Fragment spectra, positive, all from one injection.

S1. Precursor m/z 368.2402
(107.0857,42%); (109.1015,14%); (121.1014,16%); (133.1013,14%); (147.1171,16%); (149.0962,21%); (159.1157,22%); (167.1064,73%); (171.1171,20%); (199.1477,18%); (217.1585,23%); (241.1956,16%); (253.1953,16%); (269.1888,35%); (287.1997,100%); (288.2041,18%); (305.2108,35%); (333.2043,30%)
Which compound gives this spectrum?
Ion formula probably C20H34NO5+. This ion alone may not settle the call. Estimated probability 0.86. RT = 532 s

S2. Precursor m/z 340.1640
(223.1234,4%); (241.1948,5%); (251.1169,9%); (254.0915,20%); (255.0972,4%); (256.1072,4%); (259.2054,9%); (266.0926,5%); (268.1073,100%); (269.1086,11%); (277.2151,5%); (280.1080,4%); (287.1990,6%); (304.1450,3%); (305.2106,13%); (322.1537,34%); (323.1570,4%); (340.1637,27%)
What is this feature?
Ion formula probably C19H22N3O3+. Estimated probability 0.83. RT = 532 s

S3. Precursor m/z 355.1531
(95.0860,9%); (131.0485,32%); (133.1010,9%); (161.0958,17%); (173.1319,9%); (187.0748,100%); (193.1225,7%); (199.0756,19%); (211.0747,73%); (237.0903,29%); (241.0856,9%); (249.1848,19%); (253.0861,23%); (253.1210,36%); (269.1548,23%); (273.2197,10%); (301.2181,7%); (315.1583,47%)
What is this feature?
Ion formula probably C21H23O5+. Estimated probability 0.78. RT = 532 s

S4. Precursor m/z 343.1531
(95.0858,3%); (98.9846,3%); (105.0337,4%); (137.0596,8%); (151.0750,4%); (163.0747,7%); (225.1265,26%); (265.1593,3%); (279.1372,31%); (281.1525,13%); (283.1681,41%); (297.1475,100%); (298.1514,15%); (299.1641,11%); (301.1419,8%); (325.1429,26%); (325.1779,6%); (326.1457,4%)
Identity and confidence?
The ion is C20H23O5+. Estimated probability 0.99. RT = 534 s

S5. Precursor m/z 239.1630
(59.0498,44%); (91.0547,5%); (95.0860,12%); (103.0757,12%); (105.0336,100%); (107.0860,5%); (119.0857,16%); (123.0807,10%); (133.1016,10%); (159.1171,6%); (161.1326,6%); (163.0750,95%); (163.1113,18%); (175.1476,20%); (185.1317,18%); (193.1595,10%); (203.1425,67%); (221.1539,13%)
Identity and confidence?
The ion is C14H23O3+. Estimated probability 0.99. RT = 536 s

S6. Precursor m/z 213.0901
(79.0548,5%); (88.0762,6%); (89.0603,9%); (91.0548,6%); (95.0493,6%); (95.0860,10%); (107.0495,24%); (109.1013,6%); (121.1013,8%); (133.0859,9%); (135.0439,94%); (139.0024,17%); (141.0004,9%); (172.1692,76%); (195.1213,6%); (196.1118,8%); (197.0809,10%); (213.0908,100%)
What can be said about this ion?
Ion C14H13O2+, likely [M+H]+ of C14H12O2; structure open. Estimated probability 0.94. RT = 536 s

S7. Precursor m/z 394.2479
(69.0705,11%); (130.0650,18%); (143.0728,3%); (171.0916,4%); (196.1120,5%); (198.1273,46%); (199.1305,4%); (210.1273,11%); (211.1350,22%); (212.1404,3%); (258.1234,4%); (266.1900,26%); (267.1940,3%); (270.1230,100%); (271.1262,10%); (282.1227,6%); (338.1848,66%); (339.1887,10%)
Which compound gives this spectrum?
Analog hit: echinulin | C=CC(C)(C)c1[nH]c2c(CC=C(C)C)cc(CC=C(C)C)cc2c1CC1NC(=O)C(C)NC1=O | [M+H]+ | delta -68.0626 | -C5H8. That gives C24H31N3O2 ([M+H]+). Probably a prenyl unit removed; the site is not known. The link is tentative. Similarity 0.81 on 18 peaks. RT = 537 s

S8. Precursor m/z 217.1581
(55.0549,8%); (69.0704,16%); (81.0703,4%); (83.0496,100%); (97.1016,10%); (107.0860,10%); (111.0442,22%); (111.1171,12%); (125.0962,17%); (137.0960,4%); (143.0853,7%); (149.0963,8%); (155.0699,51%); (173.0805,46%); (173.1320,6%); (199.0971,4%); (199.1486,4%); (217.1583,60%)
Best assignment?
The ion is C15H21O+. Estimated probability 0.99. RT = 537 s

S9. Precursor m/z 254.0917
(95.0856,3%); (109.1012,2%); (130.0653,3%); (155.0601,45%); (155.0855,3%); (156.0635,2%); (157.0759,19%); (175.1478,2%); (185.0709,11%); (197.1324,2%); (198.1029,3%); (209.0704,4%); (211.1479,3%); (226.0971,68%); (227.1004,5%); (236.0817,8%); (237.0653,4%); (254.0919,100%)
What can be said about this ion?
The ion is C14H12N3O2+. Estimated probability 1.00. RT = 538 s

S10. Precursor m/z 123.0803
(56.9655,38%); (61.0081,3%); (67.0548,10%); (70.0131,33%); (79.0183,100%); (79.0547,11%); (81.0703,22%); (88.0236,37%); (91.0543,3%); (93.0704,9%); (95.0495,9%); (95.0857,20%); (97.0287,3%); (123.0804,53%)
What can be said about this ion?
Ion C8H11O+, likely [M+H]+ of C8H10O; structure open. Estimated probability 0.97. RT = 539 s

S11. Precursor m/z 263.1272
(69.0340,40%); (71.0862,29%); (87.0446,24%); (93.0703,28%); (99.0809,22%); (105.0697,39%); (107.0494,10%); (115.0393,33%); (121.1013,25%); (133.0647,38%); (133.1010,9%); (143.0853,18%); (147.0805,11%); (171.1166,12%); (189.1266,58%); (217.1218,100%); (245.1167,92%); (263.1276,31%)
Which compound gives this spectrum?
Ion C15H19O4+, likely [M+H]+ of C15H18O4; structure open. Estimated probability 0.81. RT = 539 s

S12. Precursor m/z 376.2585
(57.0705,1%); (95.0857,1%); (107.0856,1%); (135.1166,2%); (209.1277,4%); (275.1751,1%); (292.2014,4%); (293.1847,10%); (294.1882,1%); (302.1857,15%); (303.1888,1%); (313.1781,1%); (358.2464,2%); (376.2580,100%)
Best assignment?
The ion is C21H34N3O3+. Class: Benzene and substituted derivatives. Estimated probability 0.93. RT = 542 s

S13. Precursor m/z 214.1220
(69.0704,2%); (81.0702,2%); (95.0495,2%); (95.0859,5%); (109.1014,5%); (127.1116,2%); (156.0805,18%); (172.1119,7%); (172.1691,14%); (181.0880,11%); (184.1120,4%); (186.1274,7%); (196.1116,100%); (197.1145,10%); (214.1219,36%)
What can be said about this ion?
The ion is C14H16NO+. Estimated probability 1.00. RT = 542 s

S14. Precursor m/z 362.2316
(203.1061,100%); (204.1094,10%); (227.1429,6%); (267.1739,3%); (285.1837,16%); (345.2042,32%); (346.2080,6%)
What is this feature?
Ion C21H32NO4+, likely [M+NH4]+ of C21H28O4; structure open. Class: Prenol lipids. Estimated probability 0.99. RT = 546 s.
Structure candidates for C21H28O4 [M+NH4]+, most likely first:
- COC(=O)C1(C)CCCC2(C)c3cc(OC)c(C(C)=O)cc3CCC12: 0.19
- Methyl 15-hydroxy-7-oxodehydroabietate, COC(=O)C1(C)CCCC2(C)c3ccc(C(C)(C)O)cc3C(=O)CC12: 0.13
- COC(=O)C1(C)CCCC2(C)c3cc(O)c(C(C)C)cc3C(=O)CC12: 0.05
- something else: 0.63

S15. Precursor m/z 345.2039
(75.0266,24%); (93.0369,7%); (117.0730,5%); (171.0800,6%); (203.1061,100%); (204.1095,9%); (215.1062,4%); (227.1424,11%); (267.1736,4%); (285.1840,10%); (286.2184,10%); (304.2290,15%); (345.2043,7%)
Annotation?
Ion C21H29O4+, likely [M+H]+ of C21H28O4; structure open. Class: Prenol lipids. Estimated probability 0.94. RT = 547 s.
Structure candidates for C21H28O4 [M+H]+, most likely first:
- Methyl 15-hydroxy-7-oxodehydroabietate, COC(=O)C1(C)CCCC2(C)c3ccc(C(C)(C)O)cc3C(=O)CC12: 0.44
- COC(=O)C1(C)CCCC2(C)c3cc(OC)c(C(C)=O)cc3CCC12: 0.10
- COC(=O)C1(C)CCCC2(C)c3cc(O)c(C(C)C)cc3C(=O)CC12: 0.05
- something else: 0.41

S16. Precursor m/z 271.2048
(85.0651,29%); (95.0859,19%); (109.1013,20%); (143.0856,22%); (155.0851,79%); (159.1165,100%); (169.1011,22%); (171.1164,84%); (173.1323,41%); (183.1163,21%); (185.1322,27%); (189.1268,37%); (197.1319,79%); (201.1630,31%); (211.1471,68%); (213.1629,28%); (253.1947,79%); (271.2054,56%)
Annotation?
The ion is C19H27O+. Estimated probability 1.00. RT = 548 s

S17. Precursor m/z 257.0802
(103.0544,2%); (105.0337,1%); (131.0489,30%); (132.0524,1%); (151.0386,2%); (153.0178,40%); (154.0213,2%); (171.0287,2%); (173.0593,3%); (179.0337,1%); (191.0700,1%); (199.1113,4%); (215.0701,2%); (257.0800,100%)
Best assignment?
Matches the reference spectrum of Pinocembrin. Formula C15H12O4, ion [M+H]+, structure O=C1CC(c2ccccc2)Oc2cc(O)cc(O)c21. Class: Flavonoids. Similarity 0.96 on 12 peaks. RT = 548 s

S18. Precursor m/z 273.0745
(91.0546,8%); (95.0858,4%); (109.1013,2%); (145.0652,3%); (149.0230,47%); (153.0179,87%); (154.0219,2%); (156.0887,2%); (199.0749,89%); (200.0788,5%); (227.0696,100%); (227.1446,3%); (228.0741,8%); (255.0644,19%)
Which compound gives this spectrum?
The ion is C15H13O5+. Class: Flavonoids. Estimated probability 1.00. RT = 548 s

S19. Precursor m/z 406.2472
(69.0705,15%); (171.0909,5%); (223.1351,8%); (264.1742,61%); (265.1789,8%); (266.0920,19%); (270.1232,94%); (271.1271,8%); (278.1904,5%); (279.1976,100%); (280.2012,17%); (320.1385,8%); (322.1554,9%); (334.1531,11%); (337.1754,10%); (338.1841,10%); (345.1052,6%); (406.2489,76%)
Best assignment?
The ion is C25H32N3O2+. Class: Carboxylic acids and derivatives. Possibly formed in the source. Estimated probability 1.00. RT = 549 s

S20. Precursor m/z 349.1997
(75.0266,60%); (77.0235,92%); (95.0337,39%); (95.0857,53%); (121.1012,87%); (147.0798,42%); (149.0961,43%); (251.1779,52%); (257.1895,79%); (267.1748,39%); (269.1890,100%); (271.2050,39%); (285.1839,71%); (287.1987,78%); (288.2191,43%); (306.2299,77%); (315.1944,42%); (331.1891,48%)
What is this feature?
Ion C20H29O5+, likely [M+H]+ of C20H28O5; structure open. Estimated probability 0.91. RT = 550 s

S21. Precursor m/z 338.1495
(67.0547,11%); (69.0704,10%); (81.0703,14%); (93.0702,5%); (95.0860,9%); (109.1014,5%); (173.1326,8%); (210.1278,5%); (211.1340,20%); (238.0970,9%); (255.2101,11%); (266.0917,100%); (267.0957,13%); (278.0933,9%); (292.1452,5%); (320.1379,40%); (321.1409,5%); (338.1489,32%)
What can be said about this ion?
The ion is C19H20N3O3+. Possibly formed in the source. Estimated probability 1.00. RT = 551 s

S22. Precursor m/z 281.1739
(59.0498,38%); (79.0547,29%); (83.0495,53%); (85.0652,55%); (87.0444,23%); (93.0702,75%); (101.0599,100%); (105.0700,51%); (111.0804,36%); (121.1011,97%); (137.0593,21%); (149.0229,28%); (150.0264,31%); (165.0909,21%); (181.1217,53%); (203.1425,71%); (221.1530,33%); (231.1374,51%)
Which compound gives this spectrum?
Ion C16H25O4+, likely [M+H]+ of C16H24O4; structure open. Estimated probability 0.85. RT = 552 s

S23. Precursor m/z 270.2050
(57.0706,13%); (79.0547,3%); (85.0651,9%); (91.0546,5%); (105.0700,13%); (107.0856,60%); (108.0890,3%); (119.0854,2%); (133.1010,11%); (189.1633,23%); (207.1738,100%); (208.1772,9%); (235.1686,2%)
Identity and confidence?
Ion C15H28NO3+, likely [M+NH4]+ of C15H24O3; structure open. Estimated probability 0.98. RT = 553 s

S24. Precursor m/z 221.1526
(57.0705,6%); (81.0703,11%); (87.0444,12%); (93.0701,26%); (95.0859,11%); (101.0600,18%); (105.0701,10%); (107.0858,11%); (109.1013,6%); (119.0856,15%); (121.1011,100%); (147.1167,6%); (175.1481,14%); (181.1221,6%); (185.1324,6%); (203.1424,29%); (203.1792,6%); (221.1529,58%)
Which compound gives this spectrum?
The ion is C14H21O2+. Estimated probability 0.99. Possibly an in-source product of S22. RT = 554 s

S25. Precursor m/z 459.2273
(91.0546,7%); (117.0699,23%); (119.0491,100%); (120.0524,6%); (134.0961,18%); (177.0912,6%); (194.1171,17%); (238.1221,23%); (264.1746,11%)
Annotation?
Ion C28H31N2O4+, likely [M+H]+ of C28H30N2O4; structure open. Class: Carboxylic acids and derivatives. Estimated probability 1.00. RT = 555 s.
Structure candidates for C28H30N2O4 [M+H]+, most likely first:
- CC(=O)OCC(Cc1ccccc1)NC(=O)C(Cc1ccccc1)NC(=O)c1ccc(C)cc1 (in silico): 0.17
- something else: 0.83

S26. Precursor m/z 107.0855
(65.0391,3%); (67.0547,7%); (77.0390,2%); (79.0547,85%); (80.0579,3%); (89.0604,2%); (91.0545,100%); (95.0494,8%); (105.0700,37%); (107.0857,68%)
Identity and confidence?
The ion is C8H11+. Estimated probability 1.00. RT = 556 s.
Structure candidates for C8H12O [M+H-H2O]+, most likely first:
- 2,5-dimethylcyclohexa-2,4-dien-1-ol, CC1=CC=C(C)C(O)C1: 0.07
- 1,5-dimethylcyclohexa-2,4-dien-1-ol, CC1=CC=CC(C)(O)C1: 0.06
- 1,4-dimethylcyclohexa-2,4-dien-1-ol, CC1=CCC(C)(O)C=C1: 0.05
- something else: 0.82

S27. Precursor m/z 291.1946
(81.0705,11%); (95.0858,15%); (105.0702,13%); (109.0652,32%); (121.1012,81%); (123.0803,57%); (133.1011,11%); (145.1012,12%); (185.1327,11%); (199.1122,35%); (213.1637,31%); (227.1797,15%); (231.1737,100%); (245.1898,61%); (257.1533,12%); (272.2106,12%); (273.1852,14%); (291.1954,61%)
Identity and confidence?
The ion is C18H27O3+. Estimated probability 1.00. RT = 557 s

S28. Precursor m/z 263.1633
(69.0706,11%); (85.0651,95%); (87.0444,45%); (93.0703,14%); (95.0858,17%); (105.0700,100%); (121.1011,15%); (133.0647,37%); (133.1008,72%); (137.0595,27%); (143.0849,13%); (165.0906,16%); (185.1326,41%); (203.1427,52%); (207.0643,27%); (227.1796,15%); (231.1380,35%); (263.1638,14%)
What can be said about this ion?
The ion is C16H23O3+. Possibly formed in the source. Estimated probability 1.00. RT = 559 s

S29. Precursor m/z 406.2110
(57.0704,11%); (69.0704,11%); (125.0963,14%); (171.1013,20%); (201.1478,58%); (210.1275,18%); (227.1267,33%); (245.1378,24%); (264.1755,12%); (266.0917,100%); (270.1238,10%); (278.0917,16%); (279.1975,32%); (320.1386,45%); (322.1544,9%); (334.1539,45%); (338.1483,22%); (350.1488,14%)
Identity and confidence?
Ion C24H28N3O3+, likely [M+H]+ of C24H27N3O3; structure open. Class: Indoles and derivatives. Estimated probability 0.94. RT = 561 s.
Structure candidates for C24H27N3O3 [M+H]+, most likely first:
- C=CC(C)(C)c1[nH]c2ccc(CC3OC3(C)C)cc2c1C=c1[nH]c(=O)c(=C)[nH]c1=O: 0.08
- C=CC(C)(C)c1[nH]c2ccc(CC(O)C(=C)C)cc2c1C=c1[nH]c(=O)c(=C)[nH]c1=O (in silico): 0.04
- something else: 0.88

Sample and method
Listed for the study as a whole: Bacteria, Fungi
Acquired on: Q Exactive Plus
Study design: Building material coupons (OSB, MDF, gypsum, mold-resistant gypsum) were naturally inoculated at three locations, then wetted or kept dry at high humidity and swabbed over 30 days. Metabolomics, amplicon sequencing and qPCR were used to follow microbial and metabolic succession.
Material: building material coupon swab
Setting: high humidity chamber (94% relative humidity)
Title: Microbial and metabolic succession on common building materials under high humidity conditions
